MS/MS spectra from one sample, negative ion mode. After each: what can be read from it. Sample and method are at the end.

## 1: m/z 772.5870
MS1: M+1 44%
61.0027 (68) 78.9581 (148) 168.0416 (108) 281.2485 (999)(C18H33O2-) 283.2639 (371)(C18H35O2-) 302.1825 (53)
Result: Ion C43H83NO8P-, likely [M-H]- of C43H84NO8P; structure open. Estimated probability 0.97. Observed at 11.3 min.
Chance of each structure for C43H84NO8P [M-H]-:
PE-NMe2(18:1(11Z)/18:0), CCCCCCC=CCCCCCCCCCC(=O)OCC(COP(=O)(O)OCCN(C)C)OC(=O)CCCCCCCCCCCCCCCCC, p=7%
CCCCCCCCC=CCCCCCCCC(=O)OC(COC(=O)CCCCCCCCCCCCCCCCC)COP(=O)([O-])OC[N+](C)(C)C, p=4%
none of these, p=89%

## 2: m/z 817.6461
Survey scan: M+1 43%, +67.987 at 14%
61.0027 (82) 78.9579 (999) 122.9843 (45) 168.0424 (789)(C8H8O4-•) 302.1877 (95) 757.6204 (397)
Result: Level 3: SM 39:1;O2 | C44H89N2O6P | [M+HCOO]-. Observed at 11.5 min.

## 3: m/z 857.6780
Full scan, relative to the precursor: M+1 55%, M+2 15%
61.0043 (256) 78.9580 (999) 85.9250 (91) 168.0427 (754)(C4H11NO4P-) 324.3790 (108) 501.9635 (108) 521.1295 (108) 703.3104 (171) 789.7000 (111) 797.6532 (390)
Result: SM 42:2;O2, C47H93N2O6P, [M+HCOO]-; sphingomyelin by its class-specific fragments. Observed at 11.9 min.

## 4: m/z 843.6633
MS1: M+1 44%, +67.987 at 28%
61.0013 (52) 61.0044 (85) 78.9580 (999) 104.9789 (45) 168.0426 (683)(C8H8O4-•) 251.2684 (41) 278.9578 (47) 338.1828 (54) 713.3539 (51) 783.6406 (362)(C45H88N2O6P- loss of C2H4O2)
Result: Lipid: SM 41:2;O2 (C46H91N2O6P, [M+HCOO]-). Observed at 11.5 min.

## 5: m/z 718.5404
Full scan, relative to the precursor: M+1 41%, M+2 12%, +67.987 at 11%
61.0014 (46) 196.0375 (41) 255.2328 (999)(C16H31O2-) 283.2638 (362) 302.1886 (42)
Result: Lipid: PE 16:0_18:0 (C39H78NO8P, [M-H]-). Observed at 11.3 min.

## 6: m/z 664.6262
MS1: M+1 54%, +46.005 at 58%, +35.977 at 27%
61.0019 (476) 101.8792 (261) 255.2339 (387)(C16H31O2-) 267.2329 (999)(C17H31O2-) 364.3590 (401)(C24H46NO-) 365.3425 (564)(C24H45O2-) 408.3857 (805)(C26H50NO2-) 420.3856 (593)(C27H50NO2-) 584.9185 (280)
Result: The ion is C42H82NO4-. Class: Sphingolipids. Estimated probability 0.97. Observed at 12.0 min.

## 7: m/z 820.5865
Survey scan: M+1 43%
61.0008 (111) 61.9874 (230) 78.9580 (188) 140.0112 (128)(C6H4O4-•) 259.2435 (129)(C19H31-) 303.2329 (999)(C20H31O2-) 337.3117 (729)(C22H41O2-) 703.0161 (96)
Result: PE 20:4_22:1, C47H84NO8P, [M-H]-; phosphatidylethanolamine by its class-specific fragments. Observed at 11.3 min.

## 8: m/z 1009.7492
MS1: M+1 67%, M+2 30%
82.9991 (83)(H3O5-) 154.9357 (91) 255.2332 (276)(C16H31O2-) 279.2331 (999)(C18H31O2-) 281.2486 (839)(C18H33O2-) 291.7064 (79) 302.2333 (200) 402.8229 (84) 406.0396 (84) 916.9763 (88) 975.2221 (105) 995.5920 (98)
Result: Ion C58H106O11P-, likely [M-H]- of C58H107O11P; structure open. Estimated probability 0.93. Observed at 12.6 min.
Chance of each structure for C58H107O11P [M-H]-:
CCCCCC=CCC=CCCCCCCCC(=O)OC(COC(=O)CCCCCCCC=CCCCCCCCC)COP(=O)(O)OCC(CO)OC(=O)CCCCCCCCCCCCCCC, p=30%
CCCCCC=CCC=CCCCCCCCC(=O)OC(CO)COP(=O)(O)OCC(COC(=O)CCCCCCCCCCCCCCC)OC(=O)CCCCCCCC=CCCCCCCCC (in silico), p=7%
none of these, p=63%

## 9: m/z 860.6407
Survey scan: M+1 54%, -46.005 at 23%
61.0019 (112) 61.0047 (141) 78.9581 (150) 168.0424 (240)(C8H8O4-•) 230.8627 (99) 255.2326 (960) 281.2486 (337)(C18H33O2-) 283.2638 (429) 302.2397 (221) 309.2803 (999)(C20H37O2-) 337.3108 (577) 423.3985 (117) 800.6251 (106)
Result: [M+HCOO]- of PC 38:1, C46H90NO8P (rule-based lipid annotation). Observed at 11.7 min.

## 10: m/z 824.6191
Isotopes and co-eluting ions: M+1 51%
61.0033 (122) 74.0238 (44) 78.0865 (48) 78.9578 (85) 82.0110 (49) 84.9608 (43) 91.8912 (74) 168.0423 (87) 305.2489 (999)(C20H33O2-) 311.2960 (572)(C20H39O2-) 555.7084 (52) 616.7598 (67)
Result: The ion is C47H87NO8P-. This ion alone may not settle the call. Estimated probability 0.95. Observed at 11.4 min.

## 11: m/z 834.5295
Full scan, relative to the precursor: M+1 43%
60.9984 (196) 61.0013 (265) 78.9577 (210) 152.9941 (206) 283.2650 (999)(C18H35O2-) 303.2329 (404)(C20H31O2-) 311.2947 (153) 741.7352 (150) 756.3729 (202)
Result: [M-H]- of PS 40:6, C46H78NO10P. Estimated probability 0.94. Observed at 11.7 min.

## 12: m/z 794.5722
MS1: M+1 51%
61.0023 (162) 78.9578 (107) 142.1660 (67) 196.0389 (90)(C5H11NO5P-) 259.2423 (75) 303.2327 (999)(C20H31O2-) 306.2947 (71) 311.2953 (831)(C20H39O2-)
Result: Level 3: PE 20:0_20:4 | C45H82NO8P | [M-H]-. Chain lengths come from the fragments; sn-positions and double-bond positions are open. Observed at 11.3 min.

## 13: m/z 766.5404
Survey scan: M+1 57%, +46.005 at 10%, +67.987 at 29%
78.9579 (208) 85.9026 (167) 283.2641 (753)(C18H35O2-) 303.2331 (999)(C20H31O2-) 337.2793 (182)(C24H35N-•) 441.7115 (202)
Result: [M-H]- of PE 38:4, C43H78NO8P. Estimated probability 0.90. Observed at 12.6 min.

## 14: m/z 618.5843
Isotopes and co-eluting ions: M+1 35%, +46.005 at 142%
60.9958 (89) 60.9987 (47) 90.0630 (52) 214.7785 (238) 214.8055 (188) 237.2223 (365)(C16H29O-) 263.2383 (219)(C18H31O-) 266.2503 (76)(C17H32NO-) 302.1891 (64) 305.3018 (49) 319.3014 (274)(C22H39O-) 336.3285 (190)(C22H42NO-) 337.3135 (147)(C22H41O2-) 362.3435 (999)(C24H44NO-) 373.7186 (50) 378.3383 (161)(C24H44NO2-) 390.3745 (80)(C26H48NO-) 529.2741 (48) 570.5623 (77)(C39H72NO- loss of CH4O2) 586.5605 (76)(C39H72NO2- loss of CH4O) 588.5726 (99)(C39H74NO2- loss of CH2O) 618.5881 (261)(C40H76NO3- (precursor))
Result: The ion is C40H76NO3-. Class: Sphingolipids. Estimated probability 1.00. Observed at 11.8 min.

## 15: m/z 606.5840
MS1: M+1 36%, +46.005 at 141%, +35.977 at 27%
57.0333 (41) 61.0079 (93) 214.7563 (467) 223.2070 (291)(C15H27O-) 249.2221 (146)(C17H29O-) 276.8369 (51) 292.0761 (48) 307.3026 (62)(C21H39O-) 321.3174 (289)(C22H41O-) 324.3247 (59) 338.3446 (184)(C22H44NO-) 339.3266 (92)(C22H43O2-) 350.3438 (192)(C23H44NO-) 364.3589 (999)(C24H46NO-) 380.3543 (88)(C24H46NO2-) 558.5666 (73) 574.5577 (73)(C38H72NO2- loss of CH4O) 576.5766 (103)(C38H74NO2- loss of CH2O) 606.5819 (245)(C39H76NO3- (precursor))
Result: Ion C39H76NO3-, likely [M-H]- of C39H77NO3; structure open. Class: Sphingolipids. Estimated probability 0.96. Observed at 12.2 min.

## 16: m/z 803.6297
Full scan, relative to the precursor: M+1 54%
61.0027 (157) 78.9579 (999) 168.0423 (751) 209.8842 (61) 259.0880 (57) 279.2323 (139) 302.1889 (120)(C15H29NO3P-) 459.9070 (62) 665.0228 (62) 688.0901 (69) 743.6093 (478)(C42H84N2O6P- loss of C2H4O2)
Result: Level 3: SM 38:1;O2 | C43H87N2O6P | [M+HCOO]-. Observed at 11.2 min.

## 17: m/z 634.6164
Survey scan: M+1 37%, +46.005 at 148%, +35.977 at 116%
52.0505 (48) 61.0075 (87) 214.7723 (154) 219.8209 (52) 236.1698 (50) 237.2225 (274)(C16H29O-) 263.2383 (154)(C18H31O-) 266.2488 (67)(C17H32NO-) 269.0932 (50) 335.3323 (346)(C23H43O-) 352.3586 (85)(C23H46NO-) 353.3409 (133) 356.2404 (54) 378.3747 (999)(C25H48NO-) 392.3907 (73)(C26H50NO-) 394.3698 (137)(C25H48NO2-) 604.6045 (95)(C40H78NO2- loss of CH2O) 634.6118 (248)(C41H80NO3- (precursor))
Result: Ion C41H80NO3-, likely [M-H]- of C41H81NO3; structure open. Estimated probability 0.96. Observed at 12.6 min.

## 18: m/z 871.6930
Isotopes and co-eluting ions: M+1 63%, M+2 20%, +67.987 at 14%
61.0090 (237) 78.9580 (999) 168.0428 (769)(C4H11NO4P-) 214.7673 (828) 221.8072 (115) 312.3592 (116) 316.7039 (139) 603.7886 (130) 757.6712 (126) 811.6740 (302)(C47H92N2O6P- loss of C2H4O2)
Result: Lipid: SM 43:2;O2 (C48H95N2O6P, [M+HCOO]-). Observed at 12.1 min.

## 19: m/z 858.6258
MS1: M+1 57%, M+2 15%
61.0034 (75) 78.9579 (70) 168.0428 (58)(C4H11NO4P-) 279.2334 (999)(C18H31O2-) 283.2651 (112)(C18H35O2-) 302.1897 (80)(C15H29NO3P-) 307.2647 (340)(C20H35O2-) 311.2966 (348)(C20H39O2-) 798.6149 (65)
Result: Ion C47H89NO10P-, likely [M+HCOO]- of C46H88NO8P; structure open. Class: Glycerophospholipids. Estimated probability 0.95. Observed at 11.3 min.

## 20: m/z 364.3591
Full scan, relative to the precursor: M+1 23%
57.0335 (37) 61.0032 (10) 61.0063 (9) 80.9635 (7) 172.8841 (7) 319.7854 (9) 321.3163 (53)(C22H41O- loss of C2H5N) 337.3477 (61)(C23H45O- loss of HCN) 364.3589 (999)(C24H46NO- (precursor))
Result: The ion is C24H46NO-. Possibly formed in the source. Estimated probability 0.98. Observed at 12.4 min.

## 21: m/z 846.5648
61.0073 (139) 61.0103 (141) 65.0913 (87) 78.9578 (506) 115.0018 (95)(C2H4NaO4-) 168.0429 (419) 281.2490 (999)(C18H33O2-) 289.2311 (113) 295.2633 (126)(C17H36NaO2-) 297.2796 (308)(C19H37O2-) 302.1820 (135) 331.2645 (918)(C22H35O2-) 464.3179 (104) 481.8857 (116) 530.2483 (106) 562.4626 (98) 709.7758 (172) 786.6074 (97)
Result: [M-H+HCOONa]- of PE O-40:5, C45H82NO7P. This ion alone may not settle the call. Estimated probability 0.93. Observed at 11.5 min.

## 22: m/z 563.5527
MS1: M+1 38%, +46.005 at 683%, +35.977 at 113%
214.9591 (237) 254.2483 (148) 282.2803 (104)(C18H36NO-) 297.2528 (48) 297.2911 (999)(C18H37N2O-) 325.3227 (974)(C20H41N2O-) 563.5525 (651)(C36H71N2O2- (precursor))
Result: Ion C36H71N2O2-, likely [M-H]- of C36H72N2O2; structure open. Estimated probability 0.96. Observed at 11.5 min.
Chance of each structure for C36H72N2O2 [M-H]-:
N-[2-(hexadecanoylamino)ethyl]octadecanamide, CCCCCCCCCCCCCCCCCC(=O)NCCNC(=O)CCCCCCCCCCCCCCC, p=46%
none of these, p=54%

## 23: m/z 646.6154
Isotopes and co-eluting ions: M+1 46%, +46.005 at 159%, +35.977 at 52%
61.0035 (49) 237.2225 (331)(C16H29O-) 263.2379 (202)(C18H31O-) 266.2491 (43)(C17H32NO-) 347.3328 (234)(C24H43O-) 364.3575 (156) 365.3427 (118)(C24H45O2-) 390.3744 (999)(C26H48NO-) 406.3682 (84) 598.5878 (44) 616.6008 (94) 646.6155 (211)(C42H80NO3- (precursor))
Result: Ion C42H80NO3-, likely [M-H]- of C42H81NO3; structure open. Estimated probability 1.00. Observed at 12.3 min.

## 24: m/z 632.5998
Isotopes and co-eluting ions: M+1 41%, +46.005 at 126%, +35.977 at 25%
61.0122 (154) 74.9344 (67) 77.9596 (63) 126.0784 (55) 206.2148 (54) 223.2072 (365)(C15H27O-) 236.2393 (59)(C16H30N-) 237.2213 (115) 249.2230 (191)(C17H29O-) 252.2348 (77)(C16H30NO-) 267.2332 (83)(C17H31O2-) 278.1248 (65) 347.3326 (301)(C24H43O-) 364.3596 (193)(C24H46NO-) 365.3439 (200)(C24H45O2-) 376.3594 (219)(C25H46NO-) 378.3736 (92) 390.3751 (999)(C26H48NO-) 406.3717 (124)(C26H48NO2-) 538.6564 (63) 600.5719 (107)(C40H74NO2- loss of CH4O) 602.5923 (79)(C40H76NO2- loss of CH2O) 632.6027 (257)(C41H78NO3- (precursor))
Result: [M-H]- of Cer 41:2;O2, C41H79NO3. Estimated probability 0.95. Observed at 12.1 min.

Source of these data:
Species: Mus musculus
Mass spectrometer: Thermo Q Exactive HF-X Orbitrap
This injection: strain: C57BL/6J; genotype: wild type; material: liver; extract: water/methanol/MTBE liquid-liquid partition; method: reversed phase C18 lipidomics, positive/negative switching; chromatography: Reversed phase; Acquity BEH C18 (100 x 2.1mm, 1.7um)
Title: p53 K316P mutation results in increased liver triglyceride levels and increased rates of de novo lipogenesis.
